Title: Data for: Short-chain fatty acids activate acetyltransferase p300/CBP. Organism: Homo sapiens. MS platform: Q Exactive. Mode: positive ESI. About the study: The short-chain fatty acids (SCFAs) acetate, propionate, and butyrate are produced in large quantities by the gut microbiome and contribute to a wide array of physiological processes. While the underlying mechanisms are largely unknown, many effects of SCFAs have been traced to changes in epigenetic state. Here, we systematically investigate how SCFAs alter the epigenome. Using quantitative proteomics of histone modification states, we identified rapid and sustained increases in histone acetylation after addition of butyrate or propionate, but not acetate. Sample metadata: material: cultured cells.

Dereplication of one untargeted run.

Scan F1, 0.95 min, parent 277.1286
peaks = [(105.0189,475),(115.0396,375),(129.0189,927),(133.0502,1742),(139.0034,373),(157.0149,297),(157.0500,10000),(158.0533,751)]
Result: [M+H]+, C12H20O7, CCOC(=O)CC(O)(CC(=O)OCC)C(=O)OCC, Triethyl citrate [level 2]. Class: Organic acids and derivatives / Carboxylic acids and derivatives.
Assigned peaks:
  157.0500 C7H9O4+ loss of C5H12O3
  133.0502 C5H9O4+ loss of C7H12O3
  129.0189 C5H5O4+ loss of C7H16O3
  115.0396 C5H7O3+ loss of C7H14O4
  105.0189 C3H5O4+ loss of C9H16O3

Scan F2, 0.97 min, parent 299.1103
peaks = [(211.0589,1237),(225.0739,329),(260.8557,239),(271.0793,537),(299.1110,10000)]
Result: [M+Na]+ of C12H20O7: Triethyl citrate, CCOC(=O)CC(O)(CC(=O)OCC)C(=O)OCC, or an isomer much like it. Likely class: Carboxylic acids and derivatives. Confidence 0.96.
Assigned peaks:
  299.1110 precursor
  271.0793 C10H16NaO7+ loss of C2H4
  225.0739 C9H14NaO5+ loss of C3H6O2
  211.0589 C8H12NaO5+ loss of C4H8O2
Chance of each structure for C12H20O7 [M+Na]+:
  Triethyl citrate, CCOC(=O)CC(O)(CC(=O)OCC)C(=O)OCC (0.46)
  something else (0.54)

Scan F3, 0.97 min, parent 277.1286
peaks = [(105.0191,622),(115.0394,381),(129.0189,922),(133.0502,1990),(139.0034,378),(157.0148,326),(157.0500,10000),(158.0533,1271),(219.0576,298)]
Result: [M+H]+ of Triethyl citrate (C12H20O7); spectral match. CCOC(=O)CC(O)(CC(=O)OCC)C(=O)OCC. Compound class: Carboxylic acids and derivatives.
Assigned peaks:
  157.0500 C7H9O4+ loss of C5H12O3
  133.0502 C5H9O4+ loss of C7H12O3
  129.0189 C5H5O4+ loss of C7H16O3
  115.0394 C5H7O3+ loss of C7H14O4
  105.0191 C3H5O4+ loss of C9H16O3

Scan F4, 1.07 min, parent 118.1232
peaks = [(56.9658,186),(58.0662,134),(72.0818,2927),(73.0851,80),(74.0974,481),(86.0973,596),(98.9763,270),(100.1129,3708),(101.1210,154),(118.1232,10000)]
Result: [M+H]+ of C6H15NO: N,N-Diethylethanolamine, CCN(CC)CCO. Confidence 0.98.
Assigned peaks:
  118.1232 precursor
  100.1129 C6H14N+ loss of H2O
  86.0973 C5H12N+ loss of CH4O
  74.0974 C4H12N+ loss of C2H4O
  72.0818 C4H10N+ loss of C2H6O
Chance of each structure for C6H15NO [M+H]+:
  N,N-Diethylethanolamine, CCN(CC)CCO (0.98)
  something else (0.02)

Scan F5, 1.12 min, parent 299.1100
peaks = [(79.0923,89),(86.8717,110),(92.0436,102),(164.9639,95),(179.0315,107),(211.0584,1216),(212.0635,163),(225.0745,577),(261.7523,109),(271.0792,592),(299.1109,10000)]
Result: [M+Na]+ of C12H20O7: Triethyl citrate, CCOC(=O)CC(O)(CC(=O)OCC)C(=O)OCC, or an isomer much like it. Likely class: Carboxylic acids and derivatives. Confidence 0.94.
Assigned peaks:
  299.1109 precursor
  271.0792 C10H16NaO7+ loss of C2H4
  225.0745 C9H14NaO5+ loss of C3H6O2
  211.0584 C8H12NaO5+ loss of C4H8O2
  179.0315 C7H8NaO4+ loss of C5H12O3
Chance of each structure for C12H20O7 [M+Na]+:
  Triethyl citrate, CCOC(=O)CC(O)(CC(=O)OCC)C(=O)OCC (0.45)
  something else (0.55)

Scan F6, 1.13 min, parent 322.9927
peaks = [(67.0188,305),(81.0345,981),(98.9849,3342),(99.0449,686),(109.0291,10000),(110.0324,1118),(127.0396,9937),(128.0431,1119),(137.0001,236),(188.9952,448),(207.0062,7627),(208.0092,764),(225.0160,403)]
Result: Ion formula C6H13O11P2+; adduct and structure open. Confidence 1.00.
Assigned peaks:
  225.0160 C6H10O7P+ loss of H3PO4
  127.0396 C6H7O3+ loss of H6O8P2
  109.0291 C6H5O2+
  99.0449 C5H7O2+
  98.9849 H4O4P+
  81.0345 C5H5O+

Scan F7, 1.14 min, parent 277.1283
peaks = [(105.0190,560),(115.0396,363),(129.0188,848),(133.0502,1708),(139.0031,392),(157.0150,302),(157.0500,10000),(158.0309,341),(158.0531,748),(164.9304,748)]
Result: Triethyl citrate, C12H20O7, [M+H]+, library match (level 2). SMILES CCOC(=O)CC(O)(CC(=O)OCC)C(=O)OCC. (Organic acids and derivatives > Carboxylic acids and derivatives).
Assigned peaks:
  157.0500 C7H9O4+ loss of C5H12O3
  133.0502 C5H9O4+ loss of C7H12O3
  129.0188 C5H5O4+ loss of C7H16O3
  115.0396 C5H7O3+ loss of C7H14O4
  105.0190 C3H5O4+ loss of C9H16O3

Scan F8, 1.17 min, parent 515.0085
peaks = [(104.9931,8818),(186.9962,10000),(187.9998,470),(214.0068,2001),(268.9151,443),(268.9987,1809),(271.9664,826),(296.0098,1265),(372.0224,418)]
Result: Not annotated.

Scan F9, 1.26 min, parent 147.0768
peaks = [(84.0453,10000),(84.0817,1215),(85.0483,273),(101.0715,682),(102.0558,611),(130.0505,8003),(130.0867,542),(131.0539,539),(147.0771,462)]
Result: Putatively Glutamine (C5H10N2O3, [M+H]+): N=C(O)CCC(N)C(=O)O.
Assigned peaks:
  147.0771 precursor
  130.0505 C5H8NO3+ loss of NH3
  102.0558 C4H8NO2+ loss of CH3NO
  101.0715 C4H9N2O+ loss of CH2O2
  84.0453 C4H6NO+ loss of CH5NO2

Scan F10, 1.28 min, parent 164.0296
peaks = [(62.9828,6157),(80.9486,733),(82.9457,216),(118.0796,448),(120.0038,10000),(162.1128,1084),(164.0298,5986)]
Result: No annotation.

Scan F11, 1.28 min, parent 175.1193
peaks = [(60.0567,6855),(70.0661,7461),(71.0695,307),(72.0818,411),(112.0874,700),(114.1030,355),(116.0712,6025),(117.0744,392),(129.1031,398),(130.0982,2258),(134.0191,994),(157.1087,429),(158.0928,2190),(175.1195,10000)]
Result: [M+H]+ of Arginine (C6H14N4O2); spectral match. O=C(O)C(N)CCCNC(=N)N. Compound class: Organic acids and derivatives > Carboxylic acids and derivatives.
Assigned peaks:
  175.1195 precursor
  158.0928 C6H12N3O2+ loss of NH3
  157.1087 C6H13N4O+ loss of H2O
  130.0982 C5H12N3O+ loss of CH3NO
  116.0712 C5H10NO2+ (piece *CCCC(N)C(=O)O)
  114.1030 C5H12N3+ loss of CH3NO2
  112.0874 C5H10N3+ loss of CH5NO2
  72.0818 C4H10N+ loss of C2H5N3O2
  70.0661 C4H8N+ loss of C2H7N3O2

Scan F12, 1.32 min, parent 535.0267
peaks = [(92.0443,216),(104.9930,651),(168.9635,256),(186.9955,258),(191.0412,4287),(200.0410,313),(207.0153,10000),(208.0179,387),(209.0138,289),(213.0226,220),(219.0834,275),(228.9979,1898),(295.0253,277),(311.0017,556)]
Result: No annotation.
